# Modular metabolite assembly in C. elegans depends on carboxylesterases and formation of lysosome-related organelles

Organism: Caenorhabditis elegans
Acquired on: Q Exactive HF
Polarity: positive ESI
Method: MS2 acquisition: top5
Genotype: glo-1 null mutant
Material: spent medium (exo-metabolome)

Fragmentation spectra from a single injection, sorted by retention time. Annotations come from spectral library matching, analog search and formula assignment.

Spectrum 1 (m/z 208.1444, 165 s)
149.107: 100 = C9H13N2+ loss of C2H5NO | 114.092: 27 = C6H12NO+ loss of C5H6N2 | 208.145: 21 = C11H18N3O+ (precursor) | 72.082: 8 = C4H10N+ loss of C7H8N2O | 86.097: 7 = C5H12N+ loss of C6H6N2O | 137.107: 6 = C8H13N2+ loss of C3H5NO | 70.066: 5 = C4H8N+ loss of C7H10N2O | 97.077: 5 = C5H9N2+ loss of C6H9NO | 84.081: 5 = C5H10N+ loss of C6H8N2O | 112.113: 5 = C7H14N+ loss of C4H4N2O | 72.045: 4 = C3H6NO+ loss of C8H12N2 | 111.969: 3 | 166.134: 2
Assignment: The ion is C11H18N3O+. Estimated probability 0.97.

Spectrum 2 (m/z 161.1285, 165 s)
88.040: 100 = C3H6NO2+ loss of C4H11N | 161.129: 58 = C7H17N2O2+ (precursor) | 144.102: 52 = C7H14NO2+ loss of NH3 | 129.102: 45 = C6H13N2O+ loss of CH4O | 86.097: 21 = C5H12N+ loss of C2H5NO2 | 112.076: 21 = C6H10NO+ loss of CH7NO | 69.071: 13 = C5H9+ loss of C2H8N2O2 | 72.938: 2 | 76.040: 2
Assignment: The ion is C7H17N2O2+. Class: Carboxylic acids and derivatives. Estimated probability 1.00.

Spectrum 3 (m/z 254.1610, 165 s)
254.161: 100 = C11H20N5O2+ (precursor) | 195.113: 62 = C10H15N2O2+ loss of CH5N3 | 194.129: 61 = C10H16N3O+ loss of CH4N2O | 237.135: 9 = C11H17N4O2+ loss of NH3 | 86.097: 7 = C5H12N+ loss of C6H8N4O2 | 220.108: 5 | 167.118: 5 = C9H15N2O+ loss of C2H5N3O | 169.097: 4 = C8H13N2O2+ loss of C3H7N3 | 70.066: 3 = C4H8N+ loss of C7H12N4O2 | 166.134: 3 = C9H16N3+ loss of C2H4N2O2 | 212.140: 2 | 180.052: 2 | 151.087: 2 | 125.071: 2 | 98.060: 1
Assignment: Likely formula C11H19N5O2 ([M+H]+, ion C11H20N5O2+). Class: Carboxylic acids and derivatives. Estimated probability 0.96.
Chance of each structure for C11H19N5O2 [M+H]+: Verpacamide A, NC(N)=NCCCC1NC(=O)C2CCCN2C1=O: 0.35; none of these: 0.65

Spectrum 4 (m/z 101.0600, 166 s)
55.055: 100 = C4H7+ loss of CH2O2 | 83.086: 70 | 59.050: 25 = C3H7O+ loss of C2H2O | 101.060: 12 = C5H9O2+ (precursor) | 83.050: 7 = C5H7O+ loss of H2O | 59.931: 5 | 72.938: 4 | 57.071: 2
Assignment: Likely formula C5H8O2 ([M+H]+, ion C5H9O2+). Estimated probability 0.97.
Chance of each structure for C5H8O2 [M+H]+: Methyl methacrylate, C=C(C)C(=O)OC: 0.19; Tiglic acid, CC=C(C)C(=O)O: 0.05; none of these: 0.76

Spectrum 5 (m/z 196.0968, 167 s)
110.060: 100 = C6H8NO+ loss of C4H6O2 | 196.097: 69 = C10H14NO3+ (precursor) | 87.045: 69 = C4H7O2+ loss of C6H7NO | 86.097: 11 | 128.107: 9 | 84.081: 5 = C5H10N+ loss of C5H4O3 | 69.045: 4 | 125.071: 2 | 126.074: 2
Assignment: The ion is C10H14NO3+. Estimated probability 1.00.

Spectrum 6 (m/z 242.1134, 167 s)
210.088: 100 = C9H12N3O3+ loss of CH4O | 242.114: 59 = C10H16N3O4+ (precursor) | 214.119: 35 = C9H16N3O3+ loss of CO | 198.160: 8 | 74.061: 7 = C3H8NO+ loss of C7H8N2O3 | 143.118: 6 = C7H15N2O+ loss of C3HNO3 | 141.066: 5 = C6H9N2O2+ loss of C4H7NO2 | 85.077: 3 | 114.092: 2
Assignment: The ion is C10H16N3O4+. Estimated probability 1.00.

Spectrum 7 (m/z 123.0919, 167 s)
123.092: 100 = C7H11N2+ (precursor) | 81.070: 22 = C6H9+ loss of CH2N2 | 80.050: 7 = C5H6N+ loss of C2H5N | 95.061: 5 = C5H7N2+ loss of C2H4 | 82.066: 5 = C5H8N+ loss of C2H3N | 95.086: 5 | 67.055: 4 = C5H7+ loss of C2H4N2 | 95.050: 4 | 79.055: 2 = C6H7+ loss of CH4N2 | 96.045: 2 | 121.040: 1 | 106.029: 1 | 57.071: 1 = C4H9+ loss of C3H2N2 | 65.039: 1 = C5H5+ loss of C2H6N2 | 55.055: 1 = C4H7+ loss of C3H4N2 | 68.050: 1 = C4H6N+ loss of C3H5N | 121.101: 1 | 53.039: 1 | 105.034: 1 | 107.061: 1 | 67.042: 1 | 53.003: 1 | 51.043: 1
Assignment: The ion is C7H11N2+. Estimated probability 1.00.

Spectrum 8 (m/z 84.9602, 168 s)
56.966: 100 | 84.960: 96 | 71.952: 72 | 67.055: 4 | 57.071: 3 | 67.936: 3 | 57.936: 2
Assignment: No annotation.

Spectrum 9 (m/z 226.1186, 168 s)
209.092: 100 = C10H13N2O3+ loss of NH3 | 70.066: 76 = C4H8N+ loss of C6H8N2O3 | 181.097: 62 = C9H13N2O2+ loss of CH3NO | 149.107: 38 = C9H13N2+ loss of CH3NO3 | 94.029: 23 = C5H4NO+ loss of C5H12N2O2 | 208.145: 17 | 209.126: 16 | 86.097: 13 = C5H12N+ loss of C5H4N2O3 | 84.045: 13 = C4H6NO+ loss of C6H10N2O2 | 141.102: 12 = C7H13N2O+ loss of C3H3NO2 | 226.120: 12 = C10H16N3O3+ (precursor) | 114.092: 9 = C6H12NO+ loss of C4H4N2O2 | 84.081: 9 = C5H10N+ loss of C5H6N2O3 | 111.092: 4 = C6H11N2+ loss of C4H5NO3 | 194.166: 4 | 72.081: 4 | 98.061: 3
Assignment: The ion is C10H16N3O3+. Class: Carboxylic acids and derivatives. Estimated probability 0.97.
Chance of each structure for C10H15N3O3 [M+H]+: NC(=O)CCC1NC(=O)C2CCCN2C1=O (in silico): 0.10; 5-oxo-N-(pyrrolidine-2-carbonyl)pyrrolidine-2-carboxamide, O=C1CCC(C(=O)NC(=O)C2CCCN2)N1: 0.05; none of these: 0.85

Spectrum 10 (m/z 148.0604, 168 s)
84.045: 100 = C4H6NO+ loss of CH2O2 + H2O | 102.055: 35 = C4H8NO2+ loss of CH2O2 | 130.050: 29 = C5H8NO3+ loss of H2O | 148.060: 9 = C5H10NO4+ (precursor) | 130.029: 7 | 129.934: 4 | 88.908: 3 | 56.050: 3 = C3H6N+ loss of C2H4O4 | 85.029: 3 = C4H5O2+ loss of CH5NO2 | 85.065: 2 | 130.967: 2 | 120.044: 2
Assignment: Level 2: glutamic acid | C5H9NO4 | [M+H]+ | NC(CCC(=O)O)C(=O)O. Compound class: Organic acids and derivatives / Carboxylic acids and derivatives.

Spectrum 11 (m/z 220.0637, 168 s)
174.058: 100 = C7H12NO2S+ loss of CH2O2 | 160.043: 52 = C6H10NO2S+ loss of C2H4O2 | 220.064: 21 = C8H14NO4S+ (precursor) | 114.038: 9 = C5H8NS+ loss of C3H6O4 | 56.050: 7 = C3H6N+ loss of C5H8O4S | 132.048: 2
Assignment: Likely formula C8H13NO4S ([M+H]+, ion C8H14NO4S+). Class: Carboxylic acids and derivatives. Estimated probability 0.98.
Chance of each structure for C8H13NO4S [M+H]+: COC(=O)C(C)N1CSCC1C(=O)O (in silico): 0.16; none of these: 0.84

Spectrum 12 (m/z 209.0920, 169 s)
70.066: 100 = C4H8N+ loss of C6H5NO3 | 84.045: 35 = C4H6NO+ loss of C6H7NO2 | 181.097: 30 = C9H13N2O2+ loss of CO | 209.090: 10 | 150.112: 8 | 98.061: 6 = C5H8NO+ loss of C5H5NO2 | 86.097: 3 | 115.095: 3 | 149.108: 2 | 92.037: 2 | 84.082: 2
Assignment: The ion is C10H13N2O3+. Class: Carboxylic acids and derivatives. Estimated probability 1.00.
Chance of each structure: 1,7-diazatricyclo[7.3.0.03,7]dodecane-2,6,8-trione, O=C1C2CCC(=O)N2C(=O)C2CCCN12 as [M+H]+: 0.21; Cyclo(Pro-Glu), O=C(O)CCC1NC(=O)C2CCCN2C1=O as [M+H-H2O]+: 0.10; PyroGlu-Pro, O=C1CCC(C(=O)N2CCCC2C(=O)O)N1 as [M+H-H2O]+: 0.06; none of these: 0.63

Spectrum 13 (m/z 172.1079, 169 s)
172.108: 100 = C7H14N3O2+ (precursor) | 130.086: 36 = C6H12NO2+ loss of CH2N2 | 70.066: 21 = C4H8N+ loss of C3H6N2O2 | 84.081: 17 = C5H10N+ loss of C2H4N2O2 | 144.081: 14 | 144.102: 10 | 126.092: 8 | 155.119: 7 | 86.097: 4 = C5H12N+ loss of C2H2N2O2 | 127.087: 4 = C6H11N2O+ loss of CH3NO | 114.091: 4 = C6H12NO+ loss of CH2N2O | 72.081: 3 = C4H10N+ loss of C3H4N2O2 | 148.977: 3 | 130.967: 3 | 140.082: 3 = C6H10N3O+ loss of CH4O | 84.867: 3 | 112.076: 3 = C6H10NO+ loss of CH4N2O | 113.965: 3 | 156.175: 3 | 63.050: 2 | 52.911: 2 | 56.966: 2
Assignment: The ion is C7H14N3O2+. Estimated probability 0.99.

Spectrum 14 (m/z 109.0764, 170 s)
67.055: 100 = C5H7+ loss of CH2N2 | 109.076: 76 = C6H9N2+ (precursor) | 81.070: 35 | 67.936: 24 | 68.050: 13 = C4H6N+ loss of C2H3N | 55.055: 9 = C4H7+ loss of C2H2N2 | 79.055: 8 | 69.071: 5 = C5H9+ loss of CN2 | 72.938: 4 | 81.034: 4 | 107.086: 4 | 65.039: 3 | 94.042: 3 | 81.045: 2 | 90.948: 2
Assignment: Likely formula C6H8N2 ([M+H]+, ion C6H9N2+). Class: Diazines. Estimated probability 0.97.
Chance of each structure for C6H8N2 [M+H]+: 2,5-dimethylpyrazine, Cc1cnc(C)cn1: 0.21; 2,6-dimethylpyrazine, Cc1cncc(C)n1: 0.15; 2,3-dimethylpyrazine, Cc1nccnc1C: 0.07; none of these: 0.57

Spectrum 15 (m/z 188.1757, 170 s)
188.176: 100 = C9H22N3O+ (precursor) | 171.149: 64 = C9H19N2O+ loss of NH3 | 114.092: 29 = C6H12NO+ loss of C3H10N2 | 72.081: 24 = C4H10N+ loss of C5H12N2O | 100.076: 20 = C5H10NO+ loss of C4H12N2 | 58.066: 14 = C3H8N+ loss of C6H14N2O | 131.118: 8 = C6H15N2O+ loss of C3H7N | 112.113: 7 = C7H14N+ loss of C2H8N2O | 129.111: 3 | 117.103: 3 | 60.045: 2 | 170.165: 2 = C9H20N3+ loss of H2O | 86.097: 2 | 128.127: 2 | 72.045: 2 = C3H6NO+ loss of C6H16N2 | 128.071: 1 | 170.060: 1 | 84.081: 1 = C5H10N+ loss of C4H12N2O
Assignment: C9H21N3O, seen as [M+H]+. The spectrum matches N8-Acetylspermidine, CC(O)=NCCCCNCCCN (MSI level 2). The isomer N1-Acetylspermidine (CC(=O)NCCCNCCCCN) fits about as well. (Carboximidic acids and derivatives)

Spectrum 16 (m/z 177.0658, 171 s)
131.061: 100 = C8H7N2+ loss of CH2O2 | 177.066: 62 = C9H9N2O2+ (precursor) | 109.077: 6 | 98.985: 3 | 149.071: 2 | 86.097: 2 | 128.951: 2
Assignment: Likely formula C9H8N2O2 ([M+H]+, ion C9H9N2O2+). Estimated probability 0.97.

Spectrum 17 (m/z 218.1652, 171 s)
86.097: 100 = C5H12N+ loss of C8H8N2 | 218.165: 53 = C13H20N3+ (precursor) | 133.076: 29 = C8H9N2+ loss of C5H11N | 98.097: 28 = C6H12N+ loss of C7H8N2 | 120.081: 22 = C8H10N+ loss of C5H10N2 | 106.066: 12 = C7H8N+ loss of C6H12N2 | 201.139: 7 = C13H17N2+ loss of NH3 | 84.081: 7 = C5H10N+ loss of C8H10N2 | 118.065: 7 = C8H8N+ loss of C5H12N2 | 144.081: 7 = C10H10N+ loss of C3H10N2 | 113.107: 3 | 96.081: 3 | 69.071: 2
Assignment: The ion is C13H20N3+. Estimated probability 0.99.

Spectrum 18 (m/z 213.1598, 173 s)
213.160: 100 = C11H21N2O2+ (precursor) | 114.092: 45 = C6H12NO+ loss of C5H9NO | 139.087: 25 = C7H11N2O+ loss of C4H10O | 153.102: 23 = C8H13N2O+ loss of C3H8O | 195.113: 18 | 100.076: 17 = C5H10NO+ loss of C6H11NO | 86.097: 16 = C5H12N+ loss of C6H9NO2 | 167.118: 13 = C9H15N2O+ loss of C2H6O | 84.081: 13 = C5H10N+ loss of C6H11NO2 | 143.118: 12 = C7H15N2O+ loss of C4H6O | 72.081: 12 = C4H10N+ loss of C7H11NO2 | 70.066: 10 = C4H8N+ loss of C7H13NO2 | 181.117: 5 | 112.112: 4 = C7H14N+ loss of C4H7NO2 | 149.194: 4 | 181.097: 4 | 97.968: 4 | 80.989: 3
Assignment: The ion is C11H21N2O2+. Estimated probability 0.98.

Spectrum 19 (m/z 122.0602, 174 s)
122.060: 100 = C7H8NO+ (precursor) | 94.066: 37 = C6H8N+ loss of CO | 67.055: 13 = C5H7+ loss of C2HNO | 97.008: 9 | 78.998: 9 | 104.009: 7 | 116.967: 7 | 99.004: 4 | 53.039: 4 = C4H5+ loss of C3H3NO | 62.930: 3 | 80.946: 3 | 65.039: 2 = C5H5+ loss of C2H3NO | 60.987: 2 | 80.993: 2 | 79.055: 2 = C6H7+ loss of HNCO
Assignment: The ion is C7H8NO+. May be an in-source fragment. Estimated probability 0.94.

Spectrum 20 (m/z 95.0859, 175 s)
95.086: 100 = C7H11+ (precursor) | 67.055: 66 = C5H7+ loss of C2H4 | 55.055: 19 = C4H7+ loss of C3H4 | 93.070: 11 | 65.039: 3 = C5H5+ loss of C2H6 | 53.039: 3 = C4H5+ loss of C3H6 | 54.948: 2 | 91.055: 2
Assignment: The ion is C7H11+. Estimated probability 1.00.
Chance of each structure for C7H12O [M+H-H2O]+: 2E,4Z-Heptadien-1-ol, CCC=CC=CCO: 0.13; none of these: 0.87

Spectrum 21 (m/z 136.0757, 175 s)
119.049: 100 = C8H7O+ loss of NH3 | 91.055: 97 = C7H7+ loss of CH3NO | 136.076: 51 = C8H10NO+ (precursor) | 55.935: 10 | 72.938: 8 | 90.948: 7 | 76.934: 6 | 117.960: 5 | 94.900: 4 | 89.941: 3 | 107.951: 3 | 118.066: 2 | 108.089: 2
Assignment: The ion is C8H10NO+. Estimated probability 1.00.

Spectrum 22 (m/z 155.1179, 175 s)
155.118: 100 = C8H15N2O+ (precursor) | 137.107: 55 = C8H13N2+ loss of H2O | 86.061: 15 = C4H8NO+ loss of C4H7N | 138.092: 15 = C8H12NO+ loss of NH3 | 70.066: 14 = C4H8N+ loss of C4H7NO | 113.964: 13 | 127.087: 7 = C6H11N2O+ loss of C2H4 | 72.938: 6 | 96.045: 6 = C5H6NO+ loss of C3H9N | 137.071: 5 | 82.066: 4 = C5H8N+ loss of C3H7NO | 86.097: 4 = C5H12N+ loss of C3H3NO | 72.081: 3 = C4H10N+ loss of C4H5NO | 90.948: 3 | 99.092: 2 = C5H11N2+ loss of C3H4O | 56.966: 2 | 129.022: 2 | 84.081: 2 | 92.037: 2 | 109.077: 1 | 141.066: 1 | 131.951: 1 | 102.948: 1 | 140.951: 1 | 67.042: 1 | 131.974: 1 | 69.071: 1
Assignment: The ion is C8H15N2O+. Estimated probability 0.99.
